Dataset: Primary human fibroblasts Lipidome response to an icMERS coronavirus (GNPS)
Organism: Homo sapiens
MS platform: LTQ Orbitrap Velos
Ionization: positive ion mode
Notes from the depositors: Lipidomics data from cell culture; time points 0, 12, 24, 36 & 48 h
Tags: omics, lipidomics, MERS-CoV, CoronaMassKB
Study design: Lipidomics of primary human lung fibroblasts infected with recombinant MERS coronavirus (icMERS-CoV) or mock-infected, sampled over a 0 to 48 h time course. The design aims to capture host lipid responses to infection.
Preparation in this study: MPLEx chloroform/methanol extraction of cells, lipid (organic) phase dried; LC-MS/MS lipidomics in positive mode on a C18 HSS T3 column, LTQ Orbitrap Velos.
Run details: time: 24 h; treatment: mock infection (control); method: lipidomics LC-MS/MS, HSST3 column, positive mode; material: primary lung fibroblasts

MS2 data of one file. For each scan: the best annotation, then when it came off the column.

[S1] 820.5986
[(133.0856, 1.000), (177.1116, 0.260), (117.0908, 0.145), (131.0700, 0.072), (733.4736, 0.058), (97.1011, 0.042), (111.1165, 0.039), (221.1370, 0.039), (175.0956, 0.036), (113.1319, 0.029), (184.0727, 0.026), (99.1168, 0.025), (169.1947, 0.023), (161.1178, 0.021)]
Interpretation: C40H86NO15+; most likely C40H82O15 as [M+NH4]+. No structure assigned. Likely class: Organooxygen compounds. Retention 18.2 min.
Chance of each structure for C40H82O15 [M+NH4]+: CCCCCCCCCCCCOCCOCCOCCOCCOCCOCCOCCOCCOCCOCCOCCOCCOCCOCCO, p=0.45 | none of these, p=0.55
Peak formulas, by exact mass: 97.1011: C7H13+ | 117.0908: C6H13O2+ | 131.0700: C6H11O3+ | 133.0856: C6H13O3+ | 177.1116: C8H17O4+

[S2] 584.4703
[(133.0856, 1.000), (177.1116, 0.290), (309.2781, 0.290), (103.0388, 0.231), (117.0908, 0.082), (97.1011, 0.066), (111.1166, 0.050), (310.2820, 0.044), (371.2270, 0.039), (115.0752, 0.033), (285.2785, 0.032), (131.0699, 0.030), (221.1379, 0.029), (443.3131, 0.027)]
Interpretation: C30H66NO9+; most likely C30H62O9 as [M+NH4]+. No structure assigned. Likely class: Organooxygen compounds. Retention 24.2 min.
Chance of each structure for C30H62O9 [M+NH4]+: CCCCCCCCCCCCCCOCCOCCOCCOCCOCCOCCOCCOCCO, p=0.57 | none of these, p=0.43
Peak formulas, by exact mass: 97.1011: C7H13+ | 103.0388: C4H7O3+ | 111.1166: C8H15+ | 117.0908: C6H13O2+ | 133.0856: C6H13O3+ | 177.1116: C8H17O4+ | 309.2781: C20H37O2+

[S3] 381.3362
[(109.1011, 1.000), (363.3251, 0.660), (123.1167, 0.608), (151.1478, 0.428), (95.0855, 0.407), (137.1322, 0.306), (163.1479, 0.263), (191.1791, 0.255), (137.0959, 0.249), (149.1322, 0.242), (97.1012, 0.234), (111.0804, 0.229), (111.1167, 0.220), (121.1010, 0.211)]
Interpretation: C24H45O3+; most likely C24H44O3 as [M+H]+. No structure assigned. Retention 22.3 min.
Peak formulas, by exact mass: 95.0855: C7H11+ | 97.1012: C7H13+ | 109.1011: C8H13+ | 111.0804: C7H11O+ | 111.1167: C8H15+ | 121.1010: C9H13+ | 123.1167: C9H15+ | 137.0959: C9H13O+ | 137.1322: C10H17+ | 149.1322: C11H17+ | 151.1478: C11H19+ | 163.1479: C12H19+ | 191.1791: C14H23+ | 363.3251: C24H43O2+ loss of H2O

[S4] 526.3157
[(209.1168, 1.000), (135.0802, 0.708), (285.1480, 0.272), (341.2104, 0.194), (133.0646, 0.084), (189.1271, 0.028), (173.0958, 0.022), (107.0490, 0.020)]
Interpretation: C31H44NO6+; most likely C31H40O6 as [M+NH4]+. No structure assigned. Likely class: Benzene and substituted derivatives. Retention 16.5 min.
Chance of each structure for C31H40O6 [M+NH4]+: CC(C)(C)c1ccc(OCC(O)COc2ccc(C(C)(C)c3ccc(OCC(O)CO)cc3)cc2)cc1 (in silico), p=0.21 | none of these, p=0.79
Peak formulas, by exact mass: 133.0646: C9H9O+ | 135.0802: C9H11O+ | 209.1168: C12H17O3+ | 285.1480: C18H21O3+ | 341.2104: C22H29O3+

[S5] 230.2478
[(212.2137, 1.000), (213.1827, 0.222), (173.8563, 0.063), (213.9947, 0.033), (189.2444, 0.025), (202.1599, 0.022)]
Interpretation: The ion is C14H32NO+. Retention 18.1 min.

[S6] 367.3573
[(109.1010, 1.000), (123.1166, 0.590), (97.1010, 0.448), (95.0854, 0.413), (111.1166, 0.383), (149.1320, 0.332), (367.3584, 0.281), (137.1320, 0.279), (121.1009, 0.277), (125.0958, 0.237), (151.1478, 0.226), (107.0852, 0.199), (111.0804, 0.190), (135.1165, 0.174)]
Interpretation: C24H47O2+; most likely C24H46O2 as [M+H]+. No structure assigned. Retention 38.3 min.
Peak formulas, by exact mass: 95.0854: C7H11+ | 97.1010: C7H13+ | 107.0852: C8H11+ | 109.1010: C8H13+ | 111.0804: C7H11O+ | 111.1166: C8H15+ | 121.1009: C9H13+ | 123.1166: C9H15+ | 125.0958: C8H13O+ | 135.1165: C10H15+ | 137.1320: C10H17+ | 149.1320: C11H17+ | 151.1478: C11H19+ | 367.3584: precursor

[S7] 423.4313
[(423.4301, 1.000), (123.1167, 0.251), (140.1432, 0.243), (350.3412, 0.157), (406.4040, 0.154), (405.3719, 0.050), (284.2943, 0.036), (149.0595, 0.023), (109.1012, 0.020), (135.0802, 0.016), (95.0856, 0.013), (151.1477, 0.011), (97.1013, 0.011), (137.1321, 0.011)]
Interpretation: C27H55N2O+; most likely C27H54N2O as [M+H]+. No structure assigned. Retention 29.8 min.
Chance of each structure for C27H54N2O [M+H]+: N-(2,2,6,6-tetramethylpiperidin-4-yl)octadecanamide, CCCCCCCCCCCCCCCCCC(=O)NC1CC(C)(C)NC(C)(C)C1, p=0.57 | none of these, p=0.43
Peak formulas, by exact mass: 95.0856: C7H11+ | 97.1013: C7H13+ | 109.1012: C8H13+ | 123.1167: C9H15+ | 135.0802: C9H11O+ | 137.1321: C10H17+ | 140.1432: C9H18N+ | 151.1477: C11H19+ | 284.2943: C18H38NO+ | 350.3412: C23H44NO+ loss of C4H11N | 406.4040: C27H52NO+ loss of NH3 | 423.4301: precursor

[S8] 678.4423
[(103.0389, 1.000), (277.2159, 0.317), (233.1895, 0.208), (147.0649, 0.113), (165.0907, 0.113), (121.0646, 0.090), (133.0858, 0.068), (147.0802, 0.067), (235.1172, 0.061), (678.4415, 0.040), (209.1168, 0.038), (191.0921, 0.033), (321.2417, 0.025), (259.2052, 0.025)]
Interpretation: C34H64NO12+; most likely C34H60O12 as [M+NH4]+. No structure assigned. Retention 16.3 min.
Chance of each structure for C34H60O12 [M+NH4]+: CC(C)(C)CC(C)(C)c1ccc(OCCOCCOCCOCCOCCOCCOCCOCCOCCOCC(=O)O)cc1 (in silico), p=0.14 | CCCCCCCCc1ccc(OCCOCCOCCOCCOCCOCCOCCOCCOCCOCC(=O)O)cc1, p=0.14 | none of these, p=0.72
Peak formulas, by exact mass: 103.0389: C4H7O3+ | 121.0646: C8H9O+ | 133.0858: C6H13O3+ | 147.0649: C6H11O4+ | 147.0802: C10H11O+ | 165.0907: C10H13O2+ | 233.1895: C16H25O+ | 235.1172: C10H19O6+ | 277.2159: C18H29O2+ | 678.4415: precursor

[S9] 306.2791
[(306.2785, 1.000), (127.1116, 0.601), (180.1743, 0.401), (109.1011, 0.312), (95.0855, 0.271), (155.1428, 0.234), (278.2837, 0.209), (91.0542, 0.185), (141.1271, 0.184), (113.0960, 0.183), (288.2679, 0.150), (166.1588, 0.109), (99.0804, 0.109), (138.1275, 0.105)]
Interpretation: The ion is C20H36NO+. Retention 22.7 min.
Peak formulas, by exact mass: 91.0542: C7H7+ | 95.0855: C7H11+ | 99.0804: C6H11O+ | 109.1011: C8H13+ | 113.0960: C7H13O+ | 127.1116: C8H15O+ | 138.1275: C9H16N+ | 141.1271: C9H17O+ | 155.1428: C10H19O+ | 166.1588: C11H20N+ | 180.1743: C12H22N+ | 278.2837: C19H36N+ loss of CO | 288.2679: C20H34N+ loss of H2O | 306.2785: precursor

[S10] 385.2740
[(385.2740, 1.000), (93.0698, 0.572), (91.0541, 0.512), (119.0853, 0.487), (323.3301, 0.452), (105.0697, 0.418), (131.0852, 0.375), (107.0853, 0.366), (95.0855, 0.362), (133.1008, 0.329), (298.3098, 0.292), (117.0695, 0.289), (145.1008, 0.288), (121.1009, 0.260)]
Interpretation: The ion is C25H37O3+. Retention 39.4 min.
Peak formulas, by exact mass: 91.0541: C7H7+ | 93.0698: C7H9+ | 95.0855: C7H11+ | 105.0697: C8H9+ | 107.0853: C8H11+ | 117.0695: C9H9+ | 119.0853: C9H11+ | 121.1009: C9H13+ | 131.0852: C10H11+ | 133.1008: C10H13+ | 145.1008: C11H13+ | 385.2740: precursor

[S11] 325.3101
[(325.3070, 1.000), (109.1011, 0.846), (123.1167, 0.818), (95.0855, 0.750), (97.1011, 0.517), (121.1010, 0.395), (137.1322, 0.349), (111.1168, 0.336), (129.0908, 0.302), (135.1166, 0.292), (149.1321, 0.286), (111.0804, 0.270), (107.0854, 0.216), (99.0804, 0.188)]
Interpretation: C21H41O2+; most likely C21H40O2 as [M+H]+. No structure assigned. Retention 28.2 min.
Peak formulas, by exact mass: 95.0855: C7H11+ | 97.1011: C7H13+ | 99.0804: C6H11O+ | 107.0854: C8H11+ | 109.1011: C8H13+ | 111.0804: C7H11O+ | 111.1168: C8H15+ | 121.1010: C9H13+ | 123.1167: C9H15+ | 129.0908: C7H13O2+ | 135.1166: C10H15+ | 137.1322: C10H17+ | 149.1321: C11H17+ | 325.3070: precursor

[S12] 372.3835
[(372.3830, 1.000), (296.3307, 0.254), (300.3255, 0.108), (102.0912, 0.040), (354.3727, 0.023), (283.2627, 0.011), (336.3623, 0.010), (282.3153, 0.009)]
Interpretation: C23H50NO2+; most likely C23H49NO2 as [M+H]+. No structure assigned. Retention 32.3 min.
Peak formulas, by exact mass: 102.0912: C5H12NO+ | 296.3307: C20H42N+ loss of C3H8O2 | 300.3255: C19H42NO+ loss of C4H8O | 336.3623: C23H46N+ loss of 2 H2O | 354.3727: C23H48NO+ loss of H2O | 372.3830: precursor

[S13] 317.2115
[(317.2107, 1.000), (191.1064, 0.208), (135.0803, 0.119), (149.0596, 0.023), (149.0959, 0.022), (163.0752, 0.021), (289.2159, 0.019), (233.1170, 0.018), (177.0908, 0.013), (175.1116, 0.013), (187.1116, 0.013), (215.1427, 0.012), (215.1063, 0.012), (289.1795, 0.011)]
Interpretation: The ion is C20H29O3+. Retention 21.4 min.
Peak formulas, by exact mass: 135.0803: C9H11O+ | 149.0596: C9H9O2+ | 149.0959: C10H13O+ | 163.0752: C10H11O2+ | 175.1116: C12H15O+ | 177.0908: C11H13O2+ | 187.1116: C13H15O+ | 191.1064: C12H15O2+ | 215.1063: C14H15O2+ | 215.1427: C15H19O+ | 233.1170: C14H17O3+ loss of C6H12 | 289.1795: C18H25O3+ loss of C2H4 | 289.2159: C19H29O2+ loss of CO | 317.2107: precursor

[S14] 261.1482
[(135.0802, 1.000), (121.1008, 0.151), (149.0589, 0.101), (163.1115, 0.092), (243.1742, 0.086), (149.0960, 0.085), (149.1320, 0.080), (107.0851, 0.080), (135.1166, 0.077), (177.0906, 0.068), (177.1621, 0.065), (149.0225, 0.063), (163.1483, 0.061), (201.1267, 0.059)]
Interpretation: The ion is C16H21O3+. Retention 34.9 min.
Peak formulas, by exact mass: 107.0851: C8H11+ | 121.1008: C9H13+ | 135.0802: C9H11O+ | 135.1166: C10H15+ | 149.0225: C8H5O3+ | 149.0589: C9H9O2+ | 149.0960: C10H13O+ | 149.1320: C11H17+ | 163.1115: C11H15O+ loss of C5H6O2 | 163.1483: C12H19+ loss of C4H2O3 | 177.0906: C11H13O2+ loss of C5H8O | 177.1621: C13H21+ loss of C3O3 | 201.1267: C14H17O+ loss of C2H4O2

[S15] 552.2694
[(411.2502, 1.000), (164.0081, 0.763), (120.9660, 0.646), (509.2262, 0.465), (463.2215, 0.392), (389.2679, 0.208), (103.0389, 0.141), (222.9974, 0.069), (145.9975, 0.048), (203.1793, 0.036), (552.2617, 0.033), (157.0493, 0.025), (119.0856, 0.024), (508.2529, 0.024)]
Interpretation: C26H44NNaO8P+; most likely C26H44NO8P as [M+Na]+. No structure assigned. Retention 19.2 min.
Chance of each structure for C26H44NO8P [M+Na]+: CCCCCC=CCC=CCC=CCC=CCCCC(=O)OC(COC=O)COP(=O)(O)OCCN (in silico), p=0.14 | CCCCCC=CCC=CCC=CCC=CCCCC(=O)OCC(COP(=O)(O)OCCN)OC=O (in silico), p=0.06 | none of these, p=0.80
Peak formulas, by exact mass: 103.0389: C4H7O3+ | 145.9975: C2H6NNaO3P+ | 164.0081: C2H8NNaO4P+ | 222.9974: C4H9NaO7P+ | 509.2262: C24H39NaO8P+ loss of C2H5N

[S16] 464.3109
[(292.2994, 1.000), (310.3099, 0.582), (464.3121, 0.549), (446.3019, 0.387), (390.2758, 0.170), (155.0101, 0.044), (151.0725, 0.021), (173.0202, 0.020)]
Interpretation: Lipid LPE O-18:2 (C23H46NO6P, [M+H]+); chains and positions are not fixed. Retention 24.4 min.
Peak formulas, by exact mass: 155.0101: C3H8O5P+ | 292.2994: C20H38N+ | 310.3099: C20H40NO+ | 390.2758: C20H41NO4P+ loss of C3H6O2 | 446.3019: C23H45NO5P+ loss of H2O | 464.3121: precursor

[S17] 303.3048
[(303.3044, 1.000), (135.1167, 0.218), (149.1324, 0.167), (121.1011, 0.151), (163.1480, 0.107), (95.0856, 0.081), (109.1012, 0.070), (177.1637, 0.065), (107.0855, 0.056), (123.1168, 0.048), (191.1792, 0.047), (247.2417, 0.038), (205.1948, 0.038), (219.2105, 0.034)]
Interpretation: The ion is C22H39+. Retention 40.8 min.
Chance of each structure for C22H38 [M+H]+: CCC=CCC=CCC=CCC=CCCCCCCCCC (in silico), p=0.11 | none of these, p=0.89
Peak formulas, by exact mass: 95.0856: C7H11+ | 107.0855: C8H11+ | 109.1012: C8H13+ | 121.1011: C9H13+ | 123.1168: C9H15+ | 135.1167: C10H15+ | 149.1324: C11H17+ | 163.1480: C12H19+ | 177.1637: C13H21+ | 191.1792: C14H23+ | 205.1948: C15H25+ loss of C7H14 | 219.2105: C16H27+ loss of C6H12 | 247.2417: C18H31+ loss of C4H8 | 303.3044: precursor

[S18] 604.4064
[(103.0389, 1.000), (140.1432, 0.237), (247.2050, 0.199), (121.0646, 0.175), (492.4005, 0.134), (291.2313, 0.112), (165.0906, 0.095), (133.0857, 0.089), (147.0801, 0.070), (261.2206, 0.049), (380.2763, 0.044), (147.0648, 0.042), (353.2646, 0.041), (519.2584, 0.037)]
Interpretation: The ion is C31H58NO10+. Retention 19.7 min.
Peak formulas, by exact mass: 103.0389: C4H7O3+ | 121.0646: C8H9O+ | 133.0857: C6H13O3+ | 147.0648: C6H11O4+ | 147.0801: C10H11O+ | 165.0906: C10H13O2+ | 247.2050: C17H27O+ | 261.2206: C18H29O+ | 291.2313: C19H31O2+ | 353.2646: C21H37O4+

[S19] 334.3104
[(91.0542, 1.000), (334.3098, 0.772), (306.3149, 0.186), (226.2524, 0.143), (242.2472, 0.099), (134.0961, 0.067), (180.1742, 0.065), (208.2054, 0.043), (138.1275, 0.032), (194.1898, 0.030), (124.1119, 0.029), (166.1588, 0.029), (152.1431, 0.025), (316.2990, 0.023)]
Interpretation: The ion is C22H40NO+. Likely class: Benzene and substituted derivatives. Retention 26.2 min.
Peak formulas, by exact mass: 91.0542: C7H7+ | 134.0961: C9H12N+ | 180.1742: C12H22N+ | 208.2054: C14H26N+ | 226.2524: C15H32N+ | 242.2472: C15H32NO+ loss of C7H8 | 306.3149: C21H40N+ loss of CO | 334.3098: precursor

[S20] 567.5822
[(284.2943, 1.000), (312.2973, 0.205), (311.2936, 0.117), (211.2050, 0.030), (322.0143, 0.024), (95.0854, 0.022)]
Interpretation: The ion is C36H75N2O2+. Retention 32.9 min.
Peak formulas, by exact mass: 284.2943: C18H38NO+ | 311.2936: C20H39O2+

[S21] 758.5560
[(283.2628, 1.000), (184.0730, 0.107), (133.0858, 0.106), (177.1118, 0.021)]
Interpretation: C38H80NO13+; most likely C38H76O13 as [M+NH4]+. No structure assigned. Retention 24.5 min.
Chance of each structure for C38H76O13 [M+NH4]+: CCCCCCCCCCCCCCCC(=O)OCCOCCOCCOCCOCCOCCOCCOCCOCCOCCOCCO, p=0.61 | none of these, p=0.39
Peak formulas, by exact mass: 133.0858: C6H13O3+ | 283.2628: C18H35O2+

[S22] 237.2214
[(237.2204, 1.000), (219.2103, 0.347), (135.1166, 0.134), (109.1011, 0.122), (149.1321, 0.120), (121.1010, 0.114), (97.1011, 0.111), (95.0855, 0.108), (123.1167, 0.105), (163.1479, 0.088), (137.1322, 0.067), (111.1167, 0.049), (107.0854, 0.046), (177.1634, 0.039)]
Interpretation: The ion is C16H29O+. Retention 23.0 min.
Peak formulas, by exact mass: 95.0855: C7H11+ | 97.1011: C7H13+ | 107.0854: C8H11+ | 109.1011: C8H13+ | 111.1167: C8H15+ | 121.1010: C9H13+ | 123.1167: C9H15+ | 135.1166: C10H15+ | 137.1322: C10H17+ | 149.1321: C11H17+ loss of C5H12O | 163.1479: C12H19+ loss of C4H10O | 177.1634: C13H21+ loss of C3H8O | 219.2103: C16H27+ loss of H2O | 237.2204: precursor

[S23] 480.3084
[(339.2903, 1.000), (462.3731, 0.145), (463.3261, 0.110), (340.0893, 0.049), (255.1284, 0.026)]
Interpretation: lysophosphatidylethanolamine; LPE 18:1; C23H46NO7P; [M+H]+. Retention 21.6 min.
Peak formulas, by exact mass: 339.2903: C21H39O3+

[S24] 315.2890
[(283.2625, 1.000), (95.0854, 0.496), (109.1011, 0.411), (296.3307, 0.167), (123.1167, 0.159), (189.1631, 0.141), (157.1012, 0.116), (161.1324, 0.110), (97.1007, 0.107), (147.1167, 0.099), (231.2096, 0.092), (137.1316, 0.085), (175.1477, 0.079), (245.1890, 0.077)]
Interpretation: C19H39O3+; most likely C19H38O3 as [M+H]+. No structure assigned. Retention 36.6 min.
Chance of each structure for C19H38O3 [M+H]+: 2-methoxyethyl hexadecanoate, CCCCCCCCCCCCCCCC(=O)OCCOC, p=0.18 | none of these, p=0.82
Peak formulas, by exact mass: 95.0854: C7H11+ | 97.1007: C7H13+ | 109.1011: C8H13+ | 123.1167: C9H15+ | 137.1316: C10H17+ | 147.1167: C11H15+ | 161.1324: C12H17+ | 231.2096: C17H27+ loss of C2H12O3 | 283.2625: C18H35O2+ loss of CH4O

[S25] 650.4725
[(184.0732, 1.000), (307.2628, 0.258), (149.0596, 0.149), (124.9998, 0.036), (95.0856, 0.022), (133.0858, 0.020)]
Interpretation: Level 3: PC 26:0 | C34H68NO8P | [M+H]+. Retention 23.5 min.
Peak formulas, by exact mass: 149.0596: C9H9O2+ | 184.0732: C5H15NO4P+ | 307.2628: C20H35O2+

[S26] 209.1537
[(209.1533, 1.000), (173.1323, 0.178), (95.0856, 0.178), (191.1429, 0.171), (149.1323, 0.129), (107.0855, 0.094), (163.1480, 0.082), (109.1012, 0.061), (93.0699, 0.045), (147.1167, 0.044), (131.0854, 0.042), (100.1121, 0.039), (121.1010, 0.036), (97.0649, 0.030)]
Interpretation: The ion is C13H21O2+. Retention 30.5 min.
Peak formulas, by exact mass: 93.0699: C7H9+ | 95.0856: C7H11+ | 97.0649: C6H9O+ | 107.0855: C8H11+ | 109.1012: C8H13+ | 121.1010: C9H13+ loss of C4H8O2 | 131.0854: C10H11+ loss of C3H10O2 | 147.1167: C11H15+ loss of C2H6O2 | 149.1323: C11H17+ loss of C2H4O2 | 163.1480: C12H19+ loss of CH2O2 | 173.1323: C13H17+ loss of 2 H2O | 191.1429: C13H19O+ loss of H2O | 209.1533: precursor

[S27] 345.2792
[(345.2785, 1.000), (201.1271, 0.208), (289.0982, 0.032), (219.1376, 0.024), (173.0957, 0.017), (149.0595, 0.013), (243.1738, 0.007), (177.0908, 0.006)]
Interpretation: The ion is C23H37O2+. Retention 32.6 min.
Peak formulas, by exact mass: 149.0595: C9H9O2+ | 173.0957: C12H13O+ | 201.1271: C14H17O+ | 219.1376: C14H19O2+ | 345.2785: precursor

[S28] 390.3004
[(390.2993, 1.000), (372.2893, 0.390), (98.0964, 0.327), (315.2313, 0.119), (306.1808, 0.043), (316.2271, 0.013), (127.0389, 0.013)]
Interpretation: C24H40NO3+; most likely C24H39NO3 as [M+H]+. No structure assigned. Retention 20.1 min.
Peak formulas, by exact mass: 98.0964: C6H12N+ | 315.2313: C21H31O2+ loss of C3H9NO | 372.2893: C24H38NO2+ loss of H2O | 390.2993: precursor

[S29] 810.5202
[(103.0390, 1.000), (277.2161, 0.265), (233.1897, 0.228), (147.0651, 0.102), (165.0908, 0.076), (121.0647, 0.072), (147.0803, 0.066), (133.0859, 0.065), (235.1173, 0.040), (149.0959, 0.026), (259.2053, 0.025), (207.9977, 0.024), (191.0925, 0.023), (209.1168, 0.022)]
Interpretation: C40H76NO15+; most likely C40H72O15 as [M+NH4]+. No structure assigned. Likely class: Benzene and substituted derivatives. Retention 15.6 min.
Chance of each structure for C40H72O15 [M+NH4]+: CCCCCCCCc1ccc(OCCOCCOCCOCCOCCOCCOCCOCCOCCOCCOCCOCCOCC(=O)O)cc1, p=0.25 | CC(C)(C)CC(C)(C)c1ccc(OCCOCCOCCOCCOCCOCCOCCOCCOCCOCCOCCOCCOCC(=O)O)cc1 (in silico), p=0.13 | none of these, p=0.62
Peak formulas, by exact mass: 103.0390: C4H7O3+ | 121.0647: C8H9O+ | 133.0859: C6H13O3+ | 147.0651: C6H11O4+ | 147.0803: C10H11O+ | 165.0908: C10H13O2+ | 233.1897: C16H25O+ | 235.1173: C10H19O6+ | 277.2161: C18H29O2+
